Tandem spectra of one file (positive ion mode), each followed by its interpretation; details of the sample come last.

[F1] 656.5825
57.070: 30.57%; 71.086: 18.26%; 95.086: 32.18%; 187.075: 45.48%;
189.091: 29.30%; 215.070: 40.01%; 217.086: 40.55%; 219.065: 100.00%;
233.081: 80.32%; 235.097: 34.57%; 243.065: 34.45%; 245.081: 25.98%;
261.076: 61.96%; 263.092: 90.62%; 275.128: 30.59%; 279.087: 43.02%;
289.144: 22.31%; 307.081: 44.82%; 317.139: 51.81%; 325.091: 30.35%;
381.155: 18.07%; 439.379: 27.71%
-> triacylglycerol; TG 36:0; C39H74O6; [M+NH4]+. Elutes at 7.2 min.
Annotated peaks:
439.379 C27H51O4+
189.091 C12H13O2+
187.075 C12H11O2+
95.086 C7H11+
71.086 C5H11+
57.070 C4H9+

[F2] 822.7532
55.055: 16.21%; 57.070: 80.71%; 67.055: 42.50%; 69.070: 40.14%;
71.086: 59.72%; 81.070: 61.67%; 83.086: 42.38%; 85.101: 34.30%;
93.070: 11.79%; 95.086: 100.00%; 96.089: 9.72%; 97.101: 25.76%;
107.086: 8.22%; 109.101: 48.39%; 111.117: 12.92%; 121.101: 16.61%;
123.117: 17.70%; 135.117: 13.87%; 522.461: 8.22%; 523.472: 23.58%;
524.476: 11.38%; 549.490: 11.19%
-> Lipid: TG 48:1 (C51H96O6, [M+NH4]+). Only the total of carbons and double bonds is known. Elutes at 7.4 min.
Annotated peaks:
549.490 C35H65O4+
523.472 C33H63O4+
135.117 C10H15+
123.117 C9H15+
121.101 C9H13+
111.117 C8H15+
109.101 C8H13+
107.086 C8H11+
97.101 C7H13+
95.086 C7H11+
93.070 C7H9+
85.101 C6H13+
83.086 C6H11+
81.070 C6H9+
71.086 C5H11+
69.070 C5H9+
67.055 C5H7+
57.070 C4H9+
55.055 C4H7+

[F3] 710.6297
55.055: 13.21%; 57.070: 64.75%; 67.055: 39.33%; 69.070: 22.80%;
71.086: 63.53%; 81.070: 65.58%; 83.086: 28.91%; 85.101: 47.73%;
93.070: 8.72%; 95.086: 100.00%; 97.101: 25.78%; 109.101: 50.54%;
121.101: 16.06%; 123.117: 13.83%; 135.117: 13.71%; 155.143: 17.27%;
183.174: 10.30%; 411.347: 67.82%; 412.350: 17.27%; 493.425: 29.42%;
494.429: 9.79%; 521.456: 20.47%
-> Level 3: TG 40:1 | C43H80O6 | [M+NH4]+. Elutes at 7.4 min.
Annotated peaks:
521.456 C33H61O4+ loss of C10H23NO2
493.425 C31H57O4+
411.347 C25H47O4+
183.174 C12H23O+
155.143 C10H19O+
135.117 C10H15+
123.117 C9H15+
121.101 C9H13+
109.101 C8H13+
97.101 C7H13+
95.086 C7H11+
93.070 C7H9+
85.101 C6H13+
83.086 C6H11+
81.070 C6H9+
71.086 C5H11+
69.070 C5H9+
67.055 C5H7+
57.070 C4H9+
55.055 C4H7+

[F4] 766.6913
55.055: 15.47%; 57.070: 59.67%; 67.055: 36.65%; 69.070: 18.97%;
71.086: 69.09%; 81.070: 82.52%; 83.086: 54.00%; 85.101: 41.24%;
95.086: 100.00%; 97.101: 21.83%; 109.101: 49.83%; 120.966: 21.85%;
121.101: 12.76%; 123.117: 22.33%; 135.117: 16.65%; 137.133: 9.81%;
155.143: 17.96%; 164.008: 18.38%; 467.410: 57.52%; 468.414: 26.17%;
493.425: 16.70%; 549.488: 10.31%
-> triacylglycerol; TG 44:1; C47H88O6; [M+NH4]+. Elutes at 7.3 min.
Annotated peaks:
549.488 C35H65O4+
493.425 C31H57O4+
467.410 C29H55O4+
155.143 C10H19O+
137.133 C10H17+
135.117 C10H15+
123.117 C9H15+
121.101 C9H13+
109.101 C8H13+
97.101 C7H13+
95.086 C7H11+
85.101 C6H13+
83.086 C6H11+
81.070 C6H9+
71.086 C5H11+
69.070 C5H9+
67.055 C5H7+
57.070 C4H9+
55.055 C4H7+

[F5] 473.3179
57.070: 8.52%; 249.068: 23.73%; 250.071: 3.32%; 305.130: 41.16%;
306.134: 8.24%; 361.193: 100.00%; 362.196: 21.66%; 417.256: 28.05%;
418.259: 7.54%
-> Likely formula C29H45O3P ([M+H]+, ion C29H46O3P+). Class: Benzene and substituted derivatives. Elutes at 7.3 min.
Annotated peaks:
417.256 C25H38O3P+ loss of C4H8
361.193 C21H30O3P+ loss of C8H16
305.130 C17H22O3P+ loss of C12H24
249.068 C13H14O3P+
57.070 C4H9+
Candidates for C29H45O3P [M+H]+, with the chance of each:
CC(C)(C)c1ccc(OP(C)(=O)Oc2ccc(C(C)(C)C)cc2C(C)(C)C)c(C(C)(C)C)c1: 0.25
bis(2,4-ditert-butylphenyl) methyl phosphite, COP(Oc1ccc(C(C)(C)C)cc1C(C)(C)C)Oc1ccc(C(C)(C)C)cc1C(C)(C)C: 0.14
Cc1cc(C(C)(C)C)c(OP(O)Oc2ccc(C(C)(C)C)cc2C(C)(C)C)c(C(C)(C)C)c1: 0.11
none of these: 0.50

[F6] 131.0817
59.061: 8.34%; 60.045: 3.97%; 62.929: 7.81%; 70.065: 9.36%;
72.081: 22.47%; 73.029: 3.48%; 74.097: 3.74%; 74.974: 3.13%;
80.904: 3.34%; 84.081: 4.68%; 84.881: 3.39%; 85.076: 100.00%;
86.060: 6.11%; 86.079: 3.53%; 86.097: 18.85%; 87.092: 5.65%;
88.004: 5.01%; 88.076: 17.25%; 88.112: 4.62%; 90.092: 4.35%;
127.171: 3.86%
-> Likely formula C5H10N2O2 ([M+H]+, ion C5H11N2O2+). Class: Carboxylic acids and derivatives. Elutes at 7.2 min.
Annotated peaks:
88.076 C4H10NO+ loss of HNCO
87.092 C4H11N2+ loss of CO2
86.060 C4H8NO+ loss of CH3NO
85.076 C4H9N2+ loss of CH2O2
72.081 C4H10N+ loss of CHNO2
70.065 C4H8N+ loss of CH3NO2
59.061 C2H7N2+ loss of C3H4O2
Candidates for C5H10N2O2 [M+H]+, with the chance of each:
5-methylpyrazolidine-3-carboxylic acid, CC1CC(C(=O)O)NN1: 0.07
O=C(O)C1CCCNN1: 0.06
2-(1-aminoethylideneamino)propanoic acid, CC(N)=NC(C)C(=O)O: 0.03
none of these: 0.84

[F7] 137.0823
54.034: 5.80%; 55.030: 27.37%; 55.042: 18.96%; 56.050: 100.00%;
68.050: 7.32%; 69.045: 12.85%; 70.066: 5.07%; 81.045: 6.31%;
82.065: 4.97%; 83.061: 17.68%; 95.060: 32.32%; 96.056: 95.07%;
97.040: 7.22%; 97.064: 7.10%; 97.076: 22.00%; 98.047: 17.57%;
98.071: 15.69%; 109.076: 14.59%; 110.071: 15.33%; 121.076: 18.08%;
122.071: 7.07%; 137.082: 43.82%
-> The ion is C6H9N4+. Elutes at 7.4 min.
Annotated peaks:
137.082 C6H9N4+ precursor
110.071 C5H8N3+ loss of HCN
98.071 C4H8N3+ loss of C2HN
97.076 C5H9N2+ loss of CN2
96.056 C4H6N3+ loss of C2H3N
95.060 C5H7N2+ loss of CH2N2
83.061 C4H7N2+ loss of C2H2N2
82.065 C5H8N+ loss of CHN3
81.045 C4H5N2+ loss of C2H4N2
70.066 C4H8N+ loss of C2HN3
69.045 C3H5N2+ loss of C3H4N2
68.050 C4H6N+ loss of C2H3N3
56.050 C3H6N+ loss of C3H3N3
55.030 C2H3N2+ loss of C4H6N2
54.034 C3H4N+ loss of C3H5N3

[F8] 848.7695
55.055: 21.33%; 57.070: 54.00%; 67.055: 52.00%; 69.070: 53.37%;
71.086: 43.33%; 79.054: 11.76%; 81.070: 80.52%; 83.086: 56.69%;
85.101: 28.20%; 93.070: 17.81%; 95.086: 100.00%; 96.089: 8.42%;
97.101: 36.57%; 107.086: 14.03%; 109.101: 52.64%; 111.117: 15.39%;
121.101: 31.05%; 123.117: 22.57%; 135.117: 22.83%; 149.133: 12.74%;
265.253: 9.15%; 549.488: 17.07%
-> Ion formula probably C53H102NO6+. Elutes at 7.2 min.
Annotated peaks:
549.488 C35H65O4+
265.253 C18H33O+
149.133 C11H17+
135.117 C10H15+
123.117 C9H15+
121.101 C9H13+
111.117 C8H15+
109.101 C8H13+
107.086 C8H11+
97.101 C7H13+
95.086 C7H11+
93.070 C7H9+
85.101 C6H13+
83.086 C6H11+
81.070 C6H9+
79.054 C6H7+
71.086 C5H11+
69.070 C5H9+
67.055 C5H7+
57.070 C4H9+
55.055 C4H7+

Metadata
Organism or sample type: Homo sapiens
Acquired on: Q Exactive
This injection: material: human milk
Accession: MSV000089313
